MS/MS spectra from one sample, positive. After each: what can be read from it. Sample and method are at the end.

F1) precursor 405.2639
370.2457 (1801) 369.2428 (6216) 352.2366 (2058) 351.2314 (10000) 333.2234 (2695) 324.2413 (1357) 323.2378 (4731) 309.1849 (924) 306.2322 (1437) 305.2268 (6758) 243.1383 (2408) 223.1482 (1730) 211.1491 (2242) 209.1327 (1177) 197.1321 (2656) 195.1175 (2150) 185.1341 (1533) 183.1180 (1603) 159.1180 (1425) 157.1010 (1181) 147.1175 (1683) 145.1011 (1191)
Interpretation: Putatively 3a-7,12-diketo-cholanic-acid (C24H36O5, [M+H]+): CC(CCC(=O)O)C1CCC2C3C(=O)CC4CC(O)CCC4(C)C3CC(=O)C12C No standard was run, so an isomer is possible. Class: Steroids and steroid derivatives. It comes off at 4.6 min.
Peak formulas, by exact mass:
- m/z 145.1011 C11H13+
- m/z 147.1175 C11H15+
- m/z 157.1010 C12H13+
- m/z 159.1180 C12H15+
- m/z 183.1180 C14H15+
- m/z 185.1341 C14H17+
- m/z 195.1175 C15H15+
- m/z 209.1327 C16H17+
- m/z 211.1491 C16H19+
- m/z 243.1383 C16H19O2+
- m/z 305.2268 C23H29+
- m/z 309.1849 C21H25O2+
- m/z 323.2378 C23H31O+
- m/z 333.2234 C24H29O+
- m/z 369.2428 C24H33O3+

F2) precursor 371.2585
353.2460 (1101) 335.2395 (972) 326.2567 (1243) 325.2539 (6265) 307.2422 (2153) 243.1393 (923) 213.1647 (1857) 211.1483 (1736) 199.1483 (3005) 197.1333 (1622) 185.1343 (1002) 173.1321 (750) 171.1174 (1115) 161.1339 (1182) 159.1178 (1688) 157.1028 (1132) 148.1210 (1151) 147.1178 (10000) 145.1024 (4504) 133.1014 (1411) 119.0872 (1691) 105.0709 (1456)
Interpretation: The ion is C24H35O3+. Likely class: Steroids and steroid derivatives. Confidence 1.00. It comes off at 5.7 min.
Peak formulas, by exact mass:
- m/z 105.0709 C8H9+
- m/z 133.1014 C10H13+
- m/z 145.1024 C11H13+
- m/z 147.1178 C11H15+
- m/z 157.1028 C12H13+
- m/z 159.1178 C12H15+
- m/z 161.1339 C12H17+
- m/z 171.1174 C13H15+
- m/z 185.1343 C14H17+
- m/z 197.1333 C15H17+
- m/z 199.1483 C15H19+
- m/z 211.1483 C16H19+
- m/z 213.1647 C16H21+
- m/z 243.1393 C16H19O2+
- m/z 307.2422 C23H31+
- m/z 325.2539 C23H33O+
- m/z 335.2395 C24H31O+

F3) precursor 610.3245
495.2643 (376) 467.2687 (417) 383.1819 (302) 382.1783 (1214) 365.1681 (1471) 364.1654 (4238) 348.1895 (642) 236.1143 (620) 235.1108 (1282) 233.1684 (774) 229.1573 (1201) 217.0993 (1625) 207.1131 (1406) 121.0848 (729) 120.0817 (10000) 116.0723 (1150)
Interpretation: C32H44N5O7+; most likely C32H43N5O7 as [M+H]+. No structure assigned. Likely class: Polypeptides. Confidence 1.00. It comes off at 4.0 min.
Peak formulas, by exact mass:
- m/z 120.0817 C8H10N+
- m/z 207.1131 C11H15N2O2+
- m/z 217.0993 C12H13N2O2+
- m/z 229.1573 C14H19N3+•
- m/z 235.1108 C15H13N3+•
- m/z 348.1895 C13H26N5O6+
- m/z 382.1783 C21H24N3O4+
- m/z 467.2687 C26H35N4O4+
Chance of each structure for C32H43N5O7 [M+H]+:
- CC(C)CC(NC(=O)C(Cc1ccccc1)NC(=O)C(CO)NC(=O)C(N)Cc1ccccc1)C(=O)N1CCCC1C(=O)O (in silico) (0.14)
- CCC(C)C(NC(=O)C(Cc1ccccc1)NC(=O)C(CO)NC(=O)C(N)Cc1ccccc1)C(=O)N1CCCC1C(=O)O (in silico) (0.10)
- not listed (0.76)

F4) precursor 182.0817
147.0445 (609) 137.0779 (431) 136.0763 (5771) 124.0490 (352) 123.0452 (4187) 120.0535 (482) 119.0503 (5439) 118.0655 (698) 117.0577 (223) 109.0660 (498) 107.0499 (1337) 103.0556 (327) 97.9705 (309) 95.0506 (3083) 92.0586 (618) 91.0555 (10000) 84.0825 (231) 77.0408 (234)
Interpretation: Neutral formula C9H11NO3 ([M+H]+); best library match Tyrosine, SMILES C(N)(Cc1ccc(O)cc1)C(=O)O. Class: Organic acids and derivatives > Carboxylic acids and derivatives. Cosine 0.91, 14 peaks. It comes off at 0.3 min.
Peak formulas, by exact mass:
- m/z 91.0555 C7H7+ benzyl/tropylium
- m/z 95.0506 C6H7O+
- m/z 103.0556 C8H7+
- m/z 107.0499 C7H7O+ hydroxybenzyl
- m/z 109.0660 C7H9O+
- m/z 118.0655 C8H8N+
- m/z 119.0503 C8H7O+
- m/z 123.0452 C7H7O2+
- m/z 136.0763 C8H10NO+ tyrosine immonium
- m/z 147.0445 C9H7O2+

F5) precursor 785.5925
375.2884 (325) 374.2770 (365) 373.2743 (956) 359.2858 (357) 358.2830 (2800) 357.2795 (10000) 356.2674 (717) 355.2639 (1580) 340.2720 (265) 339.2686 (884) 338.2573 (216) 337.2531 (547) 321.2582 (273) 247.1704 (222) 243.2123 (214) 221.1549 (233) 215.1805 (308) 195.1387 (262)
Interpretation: The ion is C48H81O8+. Likely class: Steroids and steroid derivatives. Confidence 1.00. It comes off at 6.0 min.
Peak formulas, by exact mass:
- m/z 337.2531 C24H33O+
- m/z 339.2686 C24H35O+
- m/z 355.2639 C24H35O2+
- m/z 357.2795 C24H37O2+
- m/z 373.2743 C24H37O3+
Chance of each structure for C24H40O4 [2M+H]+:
- Deoxycholic acid, CC(CCC(=O)O)C1CCC2C3CCC4CC(O)CCC4(C)C3CC(O)C12C (0.30)
- ChenoDeoxyCholic acid, CC(CCC(=O)O)C1CCC2C3C(O)CC4CC(O)CCC4(C)C3CCC12C (0.13)
- Hyodeoxycholic acid, CC(CCC(=O)O)C1CCC2C3CC(O)C4CC(O)CCC4(C)C3CCC12C (0.05)
- CC(CCC(=O)O)C1CCC2C3CCC4CC(O)CCC4(C)C3C(O)CC12C (0.04)
- 1beta,3alpha-Dihydroxy-5beta-cholan-24-oic Acid, CC(CCC(=O)O)C1CCC2C3CCC4CC(O)CC(O)C4(C)C3CCC12C (0.03)
- not listed (0.45)

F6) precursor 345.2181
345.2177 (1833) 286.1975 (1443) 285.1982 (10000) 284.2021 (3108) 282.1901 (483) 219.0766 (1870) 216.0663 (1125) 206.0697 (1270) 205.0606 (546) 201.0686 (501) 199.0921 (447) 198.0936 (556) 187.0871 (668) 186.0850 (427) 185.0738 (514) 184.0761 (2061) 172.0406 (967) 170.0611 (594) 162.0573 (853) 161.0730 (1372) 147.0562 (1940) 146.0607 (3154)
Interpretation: C20H29N2O3+; most likely C20H28N2O3 as [M+H]+. No structure assigned. Confidence 0.85. It comes off at 5.3 min.
Peak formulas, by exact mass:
- m/z 146.0607 C9H8NO+
- m/z 147.0562 C8H7N2O+
- m/z 170.0611 C11H8NO+
- m/z 172.0406 C10H6NO2+
- m/z 184.0761 C12H10NO+
- m/z 187.0871 C11H11N2O+
- m/z 206.0697 C10H10N2O3+•
- m/z 216.0663 C12H10NO3+
- m/z 219.0766 C11H11N2O3+
- m/z 284.2021 C19H26NO+
- m/z 285.1982 C18H25N2O+
- m/z 345.2177 precursor

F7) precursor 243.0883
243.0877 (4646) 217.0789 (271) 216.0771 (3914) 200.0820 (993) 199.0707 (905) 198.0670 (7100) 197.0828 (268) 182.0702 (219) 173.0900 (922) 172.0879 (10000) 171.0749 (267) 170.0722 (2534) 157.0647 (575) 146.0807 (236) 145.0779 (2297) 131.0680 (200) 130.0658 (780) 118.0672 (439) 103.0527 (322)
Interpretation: C12H10N4O2, seen as [M+H]+. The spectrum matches lumichrome, Cc1cc2nc3nc(O)nc(O)c3nc2cc1C (MSI level 2). Compound class: Organoheterocyclic compounds > Pteridines and derivatives. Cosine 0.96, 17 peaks. It comes off at 3.5 min.
Peak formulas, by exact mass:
- m/z 130.0658 C9H8N+
- m/z 170.0722 C10H8N3+
- m/z 172.0879 C10H10N3+
- m/z 197.0828 C11H9N4+
- m/z 198.0670 C11H8N3O+
- m/z 200.0820 C11H10N3O+
- m/z 216.0771 C11H10N3O2+
- m/z 243.0877 precursor

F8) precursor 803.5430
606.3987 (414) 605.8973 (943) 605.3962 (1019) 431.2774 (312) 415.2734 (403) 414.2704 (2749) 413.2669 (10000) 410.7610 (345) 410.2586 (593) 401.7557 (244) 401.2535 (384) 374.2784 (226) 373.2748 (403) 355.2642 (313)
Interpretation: The ion is C48H76NaO8+. Likely class: Steroids and steroid derivatives. Confidence 1.00. It comes off at 5.6 min.
Peak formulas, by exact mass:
- m/z 413.2669 C24H38NaO4+

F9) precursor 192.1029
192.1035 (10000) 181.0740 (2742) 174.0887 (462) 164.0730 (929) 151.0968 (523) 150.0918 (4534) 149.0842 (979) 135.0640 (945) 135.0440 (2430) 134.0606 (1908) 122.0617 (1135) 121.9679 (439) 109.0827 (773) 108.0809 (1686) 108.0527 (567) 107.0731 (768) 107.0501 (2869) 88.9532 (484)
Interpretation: The ion is C11H14NO2+. Likely class: Pyridines and derivatives. Confidence 1.00. It comes off at 2.4 min.
Peak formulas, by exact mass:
- m/z 107.0501 C7H7O+
- m/z 107.0731 C7H9N+•
- m/z 108.0809 C7H10N+
- m/z 134.0606 C8H8NO+
- m/z 135.0440 C8H7O2+
- m/z 149.0842 C9H11NO+•
- m/z 150.0918 C9H12NO+
- m/z 192.1035 precursor

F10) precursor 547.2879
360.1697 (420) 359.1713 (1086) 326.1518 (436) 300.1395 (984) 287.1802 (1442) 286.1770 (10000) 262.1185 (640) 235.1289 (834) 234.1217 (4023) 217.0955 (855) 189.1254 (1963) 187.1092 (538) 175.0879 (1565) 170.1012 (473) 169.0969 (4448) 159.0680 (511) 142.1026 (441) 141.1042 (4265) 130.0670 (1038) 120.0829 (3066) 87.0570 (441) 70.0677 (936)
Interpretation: C26H39N6O7+; most likely C26H38N6O7 as [M+H]+. No structure assigned. Likely class: Polypeptides. Confidence 0.99. It comes off at 3.3 min.
Peak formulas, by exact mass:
- m/z 159.0680 C8H7N4+
- m/z 169.0969 C6H11N5O+•
- m/z 175.0879 C10H11N2O+
- m/z 187.1092 C8H15N2O3+
- m/z 189.1254 C8H17N2O3+
- m/z 234.1217 C7H16N5O4+
- m/z 286.1770 C13H24N3O4+
- m/z 300.1395 C21H18NO+
- m/z 326.1518 C18H20N3O3+
- m/z 360.1697 C17H22N5O4+
Chance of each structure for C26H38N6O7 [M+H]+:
- CC(NC(=O)C1CCCN1C(=O)C(Cc1ccccc1)NC(=O)C(N)CC(N)=O)C(=O)NC(C(=O)O)C(C)C (in silico) (0.23)
- not listed (0.77)

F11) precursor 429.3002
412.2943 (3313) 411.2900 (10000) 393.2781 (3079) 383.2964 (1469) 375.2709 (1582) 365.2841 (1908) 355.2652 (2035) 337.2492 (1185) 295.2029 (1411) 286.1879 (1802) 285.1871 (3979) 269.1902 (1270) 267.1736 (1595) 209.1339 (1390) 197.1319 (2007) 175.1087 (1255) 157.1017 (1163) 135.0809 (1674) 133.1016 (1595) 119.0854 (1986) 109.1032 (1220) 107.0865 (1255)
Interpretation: The ion is C27H41O4+. Confidence 1.00. It comes off at 5.8 min.
Peak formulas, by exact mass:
- m/z 107.0865 C8H11+
- m/z 119.0854 C9H11+
- m/z 133.1016 C10H13+
- m/z 135.0809 C9H11O+
- m/z 157.1017 C12H13+
- m/z 209.1339 C16H17+
- m/z 269.1902 C19H25O+
- m/z 285.1871 C19H25O2+
- m/z 355.2652 C24H35O2+
- m/z 365.2841 C26H37O+
- m/z 375.2709 C27H35O+
- m/z 383.2964 C26H39O2+
- m/z 411.2900 C27H39O3+

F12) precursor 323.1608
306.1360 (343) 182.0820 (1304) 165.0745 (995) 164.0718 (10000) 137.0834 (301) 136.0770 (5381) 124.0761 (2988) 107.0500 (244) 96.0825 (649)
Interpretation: Best ion formula, uncertain: C16H23N2O5+. Confidence 0.51. It comes off at 3.2 min.
Peak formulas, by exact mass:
- m/z 124.0761 C7H10NO+
- m/z 136.0770 C8H10NO+
- m/z 164.0718 C9H10NO2+
- m/z 182.0820 C9H12NO3+

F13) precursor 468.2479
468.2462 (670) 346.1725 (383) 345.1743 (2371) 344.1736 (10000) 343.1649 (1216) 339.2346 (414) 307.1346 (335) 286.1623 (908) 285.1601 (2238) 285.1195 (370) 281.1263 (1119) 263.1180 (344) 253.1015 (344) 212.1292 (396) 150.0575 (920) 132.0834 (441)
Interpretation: The ion is C26H34N3O5+. May be an in-source fragment. Confidence 0.91. It comes off at 3.8 min.
Peak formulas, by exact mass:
- m/z 281.1263 C14H19NO5+•
- m/z 285.1601 C17H21N2O2+
- m/z 339.2346 C23H31O2+
- m/z 344.1736 C19H24N2O4+•
- m/z 468.2462 precursor

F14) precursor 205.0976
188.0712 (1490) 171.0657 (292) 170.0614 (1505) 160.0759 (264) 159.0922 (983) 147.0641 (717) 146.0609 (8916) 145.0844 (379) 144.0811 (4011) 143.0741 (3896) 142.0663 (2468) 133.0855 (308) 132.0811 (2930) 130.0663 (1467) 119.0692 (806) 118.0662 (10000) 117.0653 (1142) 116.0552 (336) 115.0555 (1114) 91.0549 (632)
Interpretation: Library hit: Tryptophan; C11H12N2O2; [M+H]+; c1[nH]c2ccccc2c1CC(N)C(=O)O. Isomers are not excluded. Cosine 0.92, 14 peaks. It comes off at 0.9 min.
Peak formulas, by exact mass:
- m/z 91.0549 C7H7+
- m/z 115.0555 C9H7+
- m/z 118.0662 C8H8N+
- m/z 130.0663 C9H8N+ indolylmethyl (quinolinium)
- m/z 132.0811 C9H10N+
- m/z 142.0663 C10H8N+
- m/z 143.0741 C10H9N+•
- m/z 144.0811 C10H10N+
- m/z 146.0609 C9H8NO+
- m/z 159.0922 C10H11N2+ tryptophan immonium
- m/z 170.0614 C11H8NO+
- m/z 188.0712 C11H10NO2+

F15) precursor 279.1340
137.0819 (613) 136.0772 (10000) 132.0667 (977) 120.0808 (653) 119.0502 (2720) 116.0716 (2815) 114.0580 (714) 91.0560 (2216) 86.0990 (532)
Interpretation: C14H18N2O4, [M+H]+: tyrosyl-proline or an isomer (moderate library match). NC(Cc1ccc(O)cc1)C(=O)N1CCCC1C(=O)O. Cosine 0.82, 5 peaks. It comes off at 0.7 min.
Peak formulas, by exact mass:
- m/z 116.0716 C5H10NO2+
- m/z 119.0502 C8H7O+
- m/z 136.0772 C8H10NO+

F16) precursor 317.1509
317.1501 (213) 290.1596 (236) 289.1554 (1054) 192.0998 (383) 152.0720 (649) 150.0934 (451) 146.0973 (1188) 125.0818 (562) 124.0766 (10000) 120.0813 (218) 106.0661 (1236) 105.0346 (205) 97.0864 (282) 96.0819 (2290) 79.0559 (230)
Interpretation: C17H21N2O4+; most likely C17H20N2O4 as [M+H]+. No structure assigned. Likely class: Carboxylic acids and derivatives. Confidence 0.93. It comes off at 3.4 min.
Peak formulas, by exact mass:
- m/z 96.0819 C6H10N+
- m/z 106.0661 C7H8N+
- m/z 124.0766 C7H10NO+
- m/z 146.0973 C10H12N+
- m/z 152.0720 C8H10NO2+
- m/z 289.1554 C16H21N2O3+
- m/z 317.1501 precursor

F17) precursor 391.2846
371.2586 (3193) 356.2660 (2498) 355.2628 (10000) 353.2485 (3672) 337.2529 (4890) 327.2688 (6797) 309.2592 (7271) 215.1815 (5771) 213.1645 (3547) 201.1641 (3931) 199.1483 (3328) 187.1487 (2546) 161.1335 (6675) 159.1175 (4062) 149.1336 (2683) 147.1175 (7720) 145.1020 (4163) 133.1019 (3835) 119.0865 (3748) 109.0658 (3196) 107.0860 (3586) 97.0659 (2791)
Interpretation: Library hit: 12-Ketolithocholic acid; C24H38O4; [M+H]+; CC(CCC(=O)O)C1CCC2C3CCC4CC(O)CCC4(C)C3CC(=O)C12C. (Lipids and lipid-like molecules / Steroids and steroid derivatives). It comes off at 5.5 min.
Peak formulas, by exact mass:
- m/z 107.0860 C8H11+
- m/z 119.0865 C9H11+
- m/z 133.1019 C10H13+
- m/z 145.1020 C11H13+
- m/z 147.1175 C11H15+
- m/z 149.1336 C11H17+
- m/z 159.1175 C12H15+
- m/z 161.1335 C12H17+
- m/z 187.1487 C14H19+
- m/z 199.1483 C15H19+
- m/z 201.1641 C15H21+
- m/z 213.1645 C16H21+
- m/z 215.1815 C16H23+
- m/z 309.2592 C23H33+
- m/z 327.2688 C23H35O+
- m/z 337.2529 C24H33O+

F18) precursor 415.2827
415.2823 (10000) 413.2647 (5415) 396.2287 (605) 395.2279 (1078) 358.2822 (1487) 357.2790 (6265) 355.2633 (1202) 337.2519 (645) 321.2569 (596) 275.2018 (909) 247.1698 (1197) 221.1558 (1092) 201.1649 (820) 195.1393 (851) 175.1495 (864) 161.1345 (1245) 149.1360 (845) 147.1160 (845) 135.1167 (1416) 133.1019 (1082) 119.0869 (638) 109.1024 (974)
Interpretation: [M+Na]+ of C24H40O4: Deoxycholic acid, CC(CCC(=O)O)C1CCC2C3CCC4CC(O)CCC4(C)C3CC(O)C12C, or an isomer much like it. Likely class: Steroids and steroid derivatives. Confidence 0.94. It comes off at 6.0 min.
Peak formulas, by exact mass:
- m/z 109.1024 C8H13+
- m/z 119.0869 C9H11+
- m/z 133.1019 C10H13+
- m/z 135.1167 C10H15+
- m/z 175.1495 C13H19+
- m/z 195.1393 C12H19O2+
- m/z 201.1649 C15H21+
- m/z 221.1558 C14H21O2+
- m/z 247.1698 C16H23O2+
- m/z 275.2018 C18H27O2+
- m/z 337.2519 C22H34NaO+
- m/z 355.2633 C22H36NaO2+
- m/z 415.2823 precursor
Chance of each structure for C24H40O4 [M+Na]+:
- Deoxycholic acid, CC(CCC(=O)O)C1CCC2C3CCC4CC(O)CCC4(C)C3CC(O)C12C (0.45)
- CC(CCC(=O)O)C1CCC2C3CCC4CC(O)CCC4(C)C3C(O)CC12C (0.06)
- ChenoDeoxyCholic acid, CC(CCC(=O)O)C1CCC2C3C(O)CC4CC(O)CCC4(C)C3CCC12C (0.05)
- CC(CCC(=O)O)C1CC(O)C2C3CCC4CC(O)CCC4(C)C3CCC12C (0.03)
- Avideoxycholic acid, CC(CCC(=O)O)C1C(O)CC2C3CCC4CC(O)CCC4(C)C3CCC21C (0.03)
- not listed (0.38)

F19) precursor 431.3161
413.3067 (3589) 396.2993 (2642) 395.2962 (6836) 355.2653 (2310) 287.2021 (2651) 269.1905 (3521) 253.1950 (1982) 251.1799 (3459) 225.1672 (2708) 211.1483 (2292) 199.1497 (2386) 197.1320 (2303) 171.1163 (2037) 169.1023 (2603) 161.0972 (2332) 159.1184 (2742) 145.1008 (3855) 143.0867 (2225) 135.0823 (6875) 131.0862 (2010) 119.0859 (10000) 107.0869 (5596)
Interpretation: The ion is C27H43O4+. Confidence 1.00. It comes off at 5.8 min.
Peak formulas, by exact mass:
- m/z 107.0869 C8H11+
- m/z 119.0859 C9H11+
- m/z 131.0862 C10H11+
- m/z 143.0867 C11H11+
- m/z 159.1184 C12H15+
- m/z 161.0972 C11H13O+
- m/z 169.1023 C13H13+
- m/z 199.1497 C15H19+
- m/z 211.1483 C16H19+
- m/z 269.1905 C19H25O+
- m/z 287.2021 C19H27O2+
- m/z 355.2653 C24H35O2+
- m/z 395.2962 C27H39O2+
- m/z 413.3067 C27H41O3+

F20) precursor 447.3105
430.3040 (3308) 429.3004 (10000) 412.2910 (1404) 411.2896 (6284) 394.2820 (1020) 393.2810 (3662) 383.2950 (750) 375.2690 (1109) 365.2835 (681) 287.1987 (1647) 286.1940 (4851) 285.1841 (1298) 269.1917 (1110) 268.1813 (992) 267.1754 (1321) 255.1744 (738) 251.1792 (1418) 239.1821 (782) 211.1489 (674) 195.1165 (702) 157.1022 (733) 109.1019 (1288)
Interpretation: The ion is C27H43O5+. Likely class: Steroids and steroid derivatives. Confidence 0.99. It comes off at 5.5 min.
Peak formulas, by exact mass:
- m/z 109.1019 C8H13+
- m/z 157.1022 C12H13+
- m/z 211.1489 C16H19+
- m/z 255.1744 C18H23O+
- m/z 269.1917 C19H25O+
- m/z 286.1940 C19H26O2+•
- m/z 375.2690 C27H35O+
- m/z 383.2950 C26H39O2+
- m/z 393.2810 C27H37O2+
- m/z 411.2896 C27H39O3+
- m/z 429.3004 C27H41O4+

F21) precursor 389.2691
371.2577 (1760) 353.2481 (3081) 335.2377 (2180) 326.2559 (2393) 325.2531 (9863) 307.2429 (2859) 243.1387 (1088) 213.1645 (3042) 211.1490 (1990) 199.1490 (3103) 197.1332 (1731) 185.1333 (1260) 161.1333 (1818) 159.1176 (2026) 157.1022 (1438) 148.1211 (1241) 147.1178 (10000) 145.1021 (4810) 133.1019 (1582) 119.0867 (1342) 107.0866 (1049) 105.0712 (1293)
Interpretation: The ion is C24H37O4+. Likely class: Steroids and steroid derivatives. Confidence 1.00. It comes off at 5.7 min.
Peak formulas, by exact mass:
- m/z 105.0712 C8H9+
- m/z 107.0866 C8H11+
- m/z 119.0867 C9H11+
- m/z 133.1019 C10H13+
- m/z 145.1021 C11H13+
- m/z 147.1178 C11H15+
- m/z 157.1022 C12H13+
- m/z 159.1176 C12H15+
- m/z 161.1333 C12H17+
- m/z 185.1333 C14H17+
- m/z 197.1332 C15H17+
- m/z 199.1490 C15H19+
- m/z 211.1490 C16H19+
- m/z 213.1645 C16H21+
- m/z 243.1387 C16H19O2+
- m/z 307.2429 C23H31+
- m/z 325.2531 C23H33O+
- m/z 335.2377 C24H31O+
- m/z 353.2481 C24H33O2+

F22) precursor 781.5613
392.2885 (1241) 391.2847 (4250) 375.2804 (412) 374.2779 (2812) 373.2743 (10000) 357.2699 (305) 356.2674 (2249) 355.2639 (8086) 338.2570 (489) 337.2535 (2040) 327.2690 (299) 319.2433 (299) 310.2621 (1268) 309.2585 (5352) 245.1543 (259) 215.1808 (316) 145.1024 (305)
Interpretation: The ion is C48H77O8+. Confidence 1.00. It comes off at 5.6 min.
Peak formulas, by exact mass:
- m/z 309.2585 C23H33+
- m/z 337.2535 C24H33O+
- m/z 355.2639 C24H35O2+
- m/z 373.2743 C24H37O3+
- m/z 391.2847 C24H39O4+

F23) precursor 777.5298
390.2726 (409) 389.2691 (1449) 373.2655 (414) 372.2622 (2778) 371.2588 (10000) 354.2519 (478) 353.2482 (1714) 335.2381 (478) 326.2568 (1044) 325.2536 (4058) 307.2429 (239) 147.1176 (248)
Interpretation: The ion is C48H73O8+. Likely class: Steroids and steroid derivatives. Confidence 1.00. It comes off at 5.7 min.
Peak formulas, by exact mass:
- m/z 325.2536 C23H33O+
- m/z 335.2381 C24H31O+
- m/z 353.2482 C24H33O2+
- m/z 371.2588 C24H35O3+
- m/z 389.2691 C24H37O4+

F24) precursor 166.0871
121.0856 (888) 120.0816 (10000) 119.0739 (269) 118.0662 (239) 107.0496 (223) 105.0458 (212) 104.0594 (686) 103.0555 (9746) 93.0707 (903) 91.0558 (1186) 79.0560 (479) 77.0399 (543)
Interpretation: Putatively Phenylalanine (C9H11NO2, [M+H]+): NC(Cc1ccccc1)C(=O)O. Class: Organic acids and derivatives > Carboxylic acids and derivatives. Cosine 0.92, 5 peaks. It comes off at 0.5 min.
Peak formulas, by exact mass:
- m/z 93.0707 C7H9+
- m/z 103.0555 C8H7+
- m/z 120.0816 C8H10N+ phenylalanine immonium

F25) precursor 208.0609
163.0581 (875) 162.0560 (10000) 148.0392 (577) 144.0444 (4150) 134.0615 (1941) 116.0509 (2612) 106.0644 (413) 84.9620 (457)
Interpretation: C10H10NO4+; most likely C10H9NO4 as [M+H]+. No structure assigned. Likely class: Indoles and derivatives. Confidence 1.00. It comes off at 1.7 min.
Peak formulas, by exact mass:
- m/z 116.0509 C8H6N+
- m/z 134.0615 C8H8NO+
- m/z 144.0444 C9H6NO+
- m/z 148.0392 C8H6NO2+
- m/z 162.0560 C9H8NO2+
Chance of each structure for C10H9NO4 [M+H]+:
- 2-(7-hydroxy-2-oxo-1,3-dihydroindol-3-yl)acetic acid, O=C(O)CC1C(=O)Nc2c(O)cccc21 (0.14)
- 2-(6-hydroxy-2-oxo-1,3-dihydroindol-3-yl)acetic acid, O=C(O)CC1C(=O)Nc2cc(O)ccc21 (0.05)
- 2-(5-hydroxy-2-oxo-1,3-dihydroindol-3-yl)acetic acid, O=C(O)CC1C(=O)Nc2ccc(O)cc21 (in silico) (0.03)
- not listed (0.78)

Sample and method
Organism or sample type: Acinonyx jubatus
Acquired on: maXis
Preparation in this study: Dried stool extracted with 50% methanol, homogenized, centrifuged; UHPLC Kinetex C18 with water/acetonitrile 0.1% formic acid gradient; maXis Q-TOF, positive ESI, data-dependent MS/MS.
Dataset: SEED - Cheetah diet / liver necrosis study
Tags: cheetah, liver, diet, food, fecal
MassIVE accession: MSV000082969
